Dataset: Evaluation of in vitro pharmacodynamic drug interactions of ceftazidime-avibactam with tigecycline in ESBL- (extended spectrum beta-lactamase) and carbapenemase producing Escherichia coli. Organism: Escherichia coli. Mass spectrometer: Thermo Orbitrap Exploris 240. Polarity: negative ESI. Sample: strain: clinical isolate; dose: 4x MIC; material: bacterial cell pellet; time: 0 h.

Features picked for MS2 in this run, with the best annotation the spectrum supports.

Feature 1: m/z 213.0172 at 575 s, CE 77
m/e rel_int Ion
53.049 0.05
59.014 0.11 C2H3O2-
78.959 1.00 O3P-
116.974 0.05 C3H2O3P- loss of C2H8O4
152.996 0.52 C3H6O5P- loss of C2H4O2
202.920 0.05
Call: Ion formula C5H10O7P-; adduct and structure open. Likely class: Glycerophospholipids.

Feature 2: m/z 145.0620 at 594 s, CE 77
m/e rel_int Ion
41.999 0.60 CNO-
58.030 0.16 C2H4NO- loss of C3H5NO2
64.884 0.09
74.025 0.17 C2H4NO2- loss of C3H5NO
84.046 0.20 C4H6NO- loss of CH3NO2
101.073 0.16 C4H9N2O- loss of CO2
109.041 0.32 C5H5N2O- loss of 2 H2O
127.051 1.00 C5H7N2O2- loss of H2O
128.036 0.29 C5H6NO3- loss of NH3
145.062 0.79 C5H9N2O3- precursor
Call: Ion formula C5H9N2O3-; adduct and structure open. Likely class: Carboxylic acids and derivatives.

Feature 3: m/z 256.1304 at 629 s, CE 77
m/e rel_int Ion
82.030 0.22 C4H4NO-
93.900 0.23
138.090 0.30
156.115 0.28 C7H14N3O-
212.141 1.00 C10H18N3O2- loss of CO2
244.761 0.25
256.128 0.28 C11H18N3O4- precursor
Call: C11H18N3O4-; most likely C11H19N3O4 as [M-H]-. No structure assigned.
Candidates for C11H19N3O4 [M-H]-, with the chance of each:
  PyroGlu-Lys, NCCCCC(NC(=O)C1CCC(=O)N1)C(=O)O (0.18)
  NCCCCC(N)C(=O)N1C(=O)CCC1C(=O)O (in silico) (0.04)
  none of these (0.78)

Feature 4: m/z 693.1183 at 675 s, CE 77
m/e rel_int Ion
78.959 1.00 O3P-
96.970 0.16 H2O4P-
134.048 0.06 C5H4N5-
346.057 0.42
Call: Ion formula C20H27N10O14P2-; adduct and structure open.

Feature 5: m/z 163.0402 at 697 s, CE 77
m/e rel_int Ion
68.026 0.35
90.003 0.23
91.056 1.00 C7H7- loss of C2O3
100.954 0.24
Call: C9H7O3-; most likely C9H8O3 as [M-H]-. No structure assigned.
Candidates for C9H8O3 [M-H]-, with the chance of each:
  Phenylpyruvic acid, O=C(O)C(=O)Cc1ccccc1 (0.36)
  4-oxatricyclo[5.2.1.02,6]dec-1-ene-3,5-dione, O=C1OC(=O)C2C1=C1CCC2C1 (0.08)
  none of these (0.56)
